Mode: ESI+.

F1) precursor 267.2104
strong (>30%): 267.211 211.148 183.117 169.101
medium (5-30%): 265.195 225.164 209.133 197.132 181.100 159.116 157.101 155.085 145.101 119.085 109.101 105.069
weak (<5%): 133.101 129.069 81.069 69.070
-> Ion formula C20H27+; adduct and structure open. Confidence 1.00. Eluted at 694 s.
Peak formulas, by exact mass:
  69.070 C5H9+
  81.069 C6H9+
  105.069 C8H9+
  109.101 C8H13+
  119.085 C9H11+
  129.069 C10H9+
  155.085 C12H11+
  181.100 C14H13+ (loss of C6H14)
  209.133 C16H17+ (loss of C4H10)
  225.164 C17H21+ (loss of C3H6)
  267.211 C20H27+ precursor

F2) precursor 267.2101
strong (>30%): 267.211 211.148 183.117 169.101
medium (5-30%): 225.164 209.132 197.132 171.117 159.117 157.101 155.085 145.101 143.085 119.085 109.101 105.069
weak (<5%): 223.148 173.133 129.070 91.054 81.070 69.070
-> Ion formula C20H27+; adduct and structure open. Confidence 1.00. Eluted at 695 s.
Peak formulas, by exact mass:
  69.070 C5H9+
  81.070 C6H9+
  91.054 C7H7+
  105.069 C8H9+
  109.101 C8H13+
  119.085 C9H11+
  129.070 C10H9+
  155.085 C12H11+
  209.132 C16H17+ (loss of C4H10)
  223.148 C17H19+ (loss of C3H8)
  225.164 C17H21+ (loss of C3H6)
  267.211 C20H27+ precursor

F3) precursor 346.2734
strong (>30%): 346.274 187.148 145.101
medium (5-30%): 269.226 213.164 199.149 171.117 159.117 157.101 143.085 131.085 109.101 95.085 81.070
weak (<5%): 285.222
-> Ion formula C22H36NO2+; adduct and structure open. Confidence 1.00. Eluted at 696 s.
Peak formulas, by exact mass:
  81.070 C6H9+
  95.085 C7H11+
  109.101 C8H13+
  213.164 C16H21+
  269.226 C20H29+ (loss of C2H7NO2)
  346.274 C22H36NO2+ precursor

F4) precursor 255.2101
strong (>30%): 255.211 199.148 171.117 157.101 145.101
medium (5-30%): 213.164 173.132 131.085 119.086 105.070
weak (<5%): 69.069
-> Ion formula C19H27+; adduct and structure open. Confidence 1.00. Eluted at 697 s.
Peak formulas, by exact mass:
  69.069 C5H9+
  105.070 C8H9+
  119.086 C9H11+
  213.164 C16H21+ (loss of C3H6)
  255.211 C19H27+ precursor

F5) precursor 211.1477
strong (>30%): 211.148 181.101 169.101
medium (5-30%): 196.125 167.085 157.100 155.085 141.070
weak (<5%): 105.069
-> Ion formula C16H19+; adduct and structure open. Confidence 0.97. Eluted at 698 s.
Peak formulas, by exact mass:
  105.069 C8H9+
  141.070 C11H9+ (loss of C5H10)
  155.085 C12H11+ (loss of C4H8)
  167.085 C13H11+ (loss of C3H8)
  181.101 C14H13+ (loss of C2H6)
  196.125 C15H16+•

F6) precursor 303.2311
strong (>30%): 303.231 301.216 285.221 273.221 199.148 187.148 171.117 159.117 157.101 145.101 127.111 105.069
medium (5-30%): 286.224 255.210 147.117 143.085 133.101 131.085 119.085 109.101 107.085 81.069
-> Ion formula C20H31O2+; adduct and structure open. Confidence 0.99. Eluted at 701 s.
Peak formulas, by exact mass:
  81.069 C6H9+
  105.069 C8H9+
  107.085 C8H11+
  109.101 C8H13+
  119.085 C9H11+
  255.210 C19H27+ (loss of CH4O2)
  273.221 C19H29O+ (loss of CH2O)
  285.221 C20H29O+ (loss of H2O)
  303.231 C20H31O2+ precursor

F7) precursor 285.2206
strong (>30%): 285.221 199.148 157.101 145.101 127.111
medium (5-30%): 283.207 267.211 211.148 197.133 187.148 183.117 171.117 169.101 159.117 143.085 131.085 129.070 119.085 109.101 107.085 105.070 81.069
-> Ion formula C20H29O+; adduct and structure open. Confidence 1.00. Possibly an in-source product of F6. Eluted at 702 s.
Peak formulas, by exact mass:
  81.069 C6H9+
  105.070 C8H9+
  107.085 C8H11+
  109.101 C8H13+
  119.085 C9H11+
  129.070 C10H9+
  267.211 C20H27+ (loss of H2O)
  285.221 C20H29O+ precursor

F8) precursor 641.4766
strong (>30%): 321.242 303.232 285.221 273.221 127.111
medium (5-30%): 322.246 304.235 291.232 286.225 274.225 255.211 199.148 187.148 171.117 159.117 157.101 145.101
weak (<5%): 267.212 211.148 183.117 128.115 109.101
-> Ion formula C40H65O6+; adduct and structure open. Confidence 0.98. Eluted at 702 s.
Peak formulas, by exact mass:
  109.101 C8H13+
  255.211 C19H27+
  273.221 C19H29O+
  285.221 C20H29O+
  291.232 C19H31O2+
  303.232 C20H31O2+
  321.242 C20H33O3+

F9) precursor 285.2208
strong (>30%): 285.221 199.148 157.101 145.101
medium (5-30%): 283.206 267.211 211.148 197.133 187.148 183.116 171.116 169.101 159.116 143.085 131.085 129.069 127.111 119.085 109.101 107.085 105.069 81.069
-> Ion formula C20H29O+; adduct and structure open. Confidence 1.00. Eluted at 704 s.
Peak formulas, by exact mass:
  81.069 C6H9+
  105.069 C8H9+
  107.085 C8H11+
  109.101 C8H13+
  119.085 C9H11+
  129.069 C10H9+
  267.211 C20H27+ (loss of H2O)
  285.221 C20H29O+ precursor

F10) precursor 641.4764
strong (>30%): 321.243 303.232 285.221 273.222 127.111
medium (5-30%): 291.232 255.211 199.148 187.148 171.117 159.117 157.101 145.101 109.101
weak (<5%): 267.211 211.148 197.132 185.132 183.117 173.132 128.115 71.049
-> Ion formula C40H65O6+; adduct and structure open. Confidence 0.98. Eluted at 704 s.
Peak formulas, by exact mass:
  109.101 C8H13+
  255.211 C19H27+
  273.222 C19H29O+
  285.221 C20H29O+
  291.232 C19H31O2+
  303.232 C20H31O2+
  321.243 C20H33O3+

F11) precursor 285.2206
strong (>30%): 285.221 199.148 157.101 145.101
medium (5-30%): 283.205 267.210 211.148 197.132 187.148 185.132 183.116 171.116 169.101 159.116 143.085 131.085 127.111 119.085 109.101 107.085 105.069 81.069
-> Ion formula C20H29O+; adduct and structure open. Confidence 1.00. Possibly an in-source product of F8. Eluted at 705 s.
Peak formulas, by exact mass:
  81.069 C6H9+
  105.069 C8H9+
  107.085 C8H11+
  109.101 C8H13+
  119.085 C9H11+
  267.210 C20H27+ (loss of H2O)
  285.221 C20H29O+ precursor

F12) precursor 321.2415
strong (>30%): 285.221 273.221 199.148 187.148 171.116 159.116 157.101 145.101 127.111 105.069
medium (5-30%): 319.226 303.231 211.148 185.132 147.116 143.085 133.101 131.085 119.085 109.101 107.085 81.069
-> Ion formula C20H33O3+; adduct and structure open. Confidence 1.00. Eluted at 707 s.
Peak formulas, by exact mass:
  81.069 C6H9+
  105.069 C8H9+
  107.085 C8H11+
  109.101 C8H13+
  119.085 C9H11+
  273.221 C19H29O+ (loss of CH4O2)
  285.221 C20H29O+ (loss of 2 H2O)
  303.231 C20H31O2+ (loss of H2O)

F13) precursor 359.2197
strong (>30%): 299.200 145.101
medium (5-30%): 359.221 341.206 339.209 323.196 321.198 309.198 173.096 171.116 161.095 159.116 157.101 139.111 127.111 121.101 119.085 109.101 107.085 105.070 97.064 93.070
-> Ion formula C22H31O4+; adduct and structure open. Confidence 1.00. Eluted at 707 s.
Peak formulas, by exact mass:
  93.070 C7H9+
  97.064 C6H9O+
  105.070 C8H9+
  107.085 C8H11+
  109.101 C8H13+
  119.085 C9H11+
  139.111 C9H15O+
  161.095 C11H13O+
  173.096 C12H13O+
  299.200 C20H27O2+ (loss of C2H4O2)
  359.221 C22H31O4+ precursor

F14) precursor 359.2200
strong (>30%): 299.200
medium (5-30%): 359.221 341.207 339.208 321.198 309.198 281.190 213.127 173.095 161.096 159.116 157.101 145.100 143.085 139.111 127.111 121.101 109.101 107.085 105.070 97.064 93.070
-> Ion formula C22H31O4+; adduct and structure open. Confidence 1.00. Eluted at 708 s.
Peak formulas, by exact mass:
  93.070 C7H9+
  97.064 C6H9O+
  105.070 C8H9+
  107.085 C8H11+
  109.101 C8H13+
  139.111 C9H15O+
  161.096 C11H13O+
  173.095 C12H13O+
  213.127 C15H17O+
  281.190 C20H25O+ (loss of C2H6O3)
  299.200 C20H27O2+ (loss of C2H4O2)
  359.221 C22H31O4+ precursor

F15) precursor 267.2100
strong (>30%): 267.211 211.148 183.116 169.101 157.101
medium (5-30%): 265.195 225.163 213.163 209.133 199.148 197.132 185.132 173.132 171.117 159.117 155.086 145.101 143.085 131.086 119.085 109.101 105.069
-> Ion formula C20H27+; adduct and structure open. Confidence 1.00. Eluted at 708 s.
Peak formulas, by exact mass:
  105.069 C8H9+
  109.101 C8H13+
  119.085 C9H11+
  155.086 C12H11+
  209.133 C16H17+ (loss of C4H10)
  213.163 C16H21+ (loss of C4H6)
  225.163 C17H21+ (loss of C3H6)
  267.211 C20H27+ precursor

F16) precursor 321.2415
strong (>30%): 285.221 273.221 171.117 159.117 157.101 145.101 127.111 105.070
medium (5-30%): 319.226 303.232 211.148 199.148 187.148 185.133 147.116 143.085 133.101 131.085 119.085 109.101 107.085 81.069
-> Ion formula C20H33O3+; adduct and structure open. Confidence 1.00. Eluted at 708 s.
Peak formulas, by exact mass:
  81.069 C6H9+
  105.070 C8H9+
  107.085 C8H11+
  109.101 C8H13+
  119.085 C9H11+
  273.221 C19H29O+ (loss of CH4O2)
  285.221 C20H29O+ (loss of 2 H2O)
  303.232 C20H31O2+ (loss of H2O)

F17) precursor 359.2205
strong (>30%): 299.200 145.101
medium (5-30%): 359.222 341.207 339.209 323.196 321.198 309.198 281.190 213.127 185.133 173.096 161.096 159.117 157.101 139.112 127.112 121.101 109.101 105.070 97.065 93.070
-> Ion formula C22H31O4+; adduct and structure open. Confidence 1.00. Eluted at 709 s.
Peak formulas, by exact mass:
  93.070 C7H9+
  97.065 C6H9O+
  105.070 C8H9+
  109.101 C8H13+
  139.112 C9H15O+
  161.096 C11H13O+
  173.096 C12H13O+
  213.127 C15H17O+
  281.190 C20H25O+ (loss of C2H6O3)
  299.200 C20H27O2+ (loss of C2H4O2)
  359.222 C22H31O4+ precursor

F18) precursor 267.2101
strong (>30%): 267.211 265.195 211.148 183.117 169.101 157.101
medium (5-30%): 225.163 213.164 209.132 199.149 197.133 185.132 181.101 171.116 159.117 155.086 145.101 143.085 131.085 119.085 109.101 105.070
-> Ion formula C20H27+; adduct and structure open. Confidence 1.00. Eluted at 709 s.
Peak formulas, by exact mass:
  105.070 C8H9+
  109.101 C8H13+
  119.085 C9H11+
  155.086 C12H11+
  181.101 C14H13+ (loss of C6H14)
  209.132 C16H17+ (loss of C4H10)
  213.164 C16H21+ (loss of C4H6)
  225.163 C17H21+ (loss of C3H6)
  267.211 C20H27+ precursor

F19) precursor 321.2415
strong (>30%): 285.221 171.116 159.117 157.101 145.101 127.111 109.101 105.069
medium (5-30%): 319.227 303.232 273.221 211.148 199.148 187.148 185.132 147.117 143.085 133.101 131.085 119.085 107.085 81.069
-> Ion formula C20H33O3+; adduct and structure open. Confidence 1.00. Eluted at 710 s.
Peak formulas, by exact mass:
  81.069 C6H9+
  105.069 C8H9+
  107.085 C8H11+
  109.101 C8H13+
  119.085 C9H11+
  273.221 C19H29O+ (loss of CH4O2)
  285.221 C20H29O+ (loss of 2 H2O)
  303.232 C20H31O2+ (loss of H2O)

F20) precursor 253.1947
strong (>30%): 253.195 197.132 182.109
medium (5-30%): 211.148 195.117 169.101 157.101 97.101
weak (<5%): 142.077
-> Ion formula C19H25+; adduct and structure open. Confidence 0.99. Eluted at 710 s.
Peak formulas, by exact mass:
  97.101 C7H13+
  182.109 C14H14+•
  195.117 C15H15+ (loss of C4H10)
  253.195 C19H25+ precursor

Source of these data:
Source: Dictyota pinnatifida
Mass spectrometer: impact II
Preparation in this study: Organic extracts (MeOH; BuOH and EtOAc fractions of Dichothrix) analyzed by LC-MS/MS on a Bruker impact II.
Title: Sea Urchin Feeding studies
Accession: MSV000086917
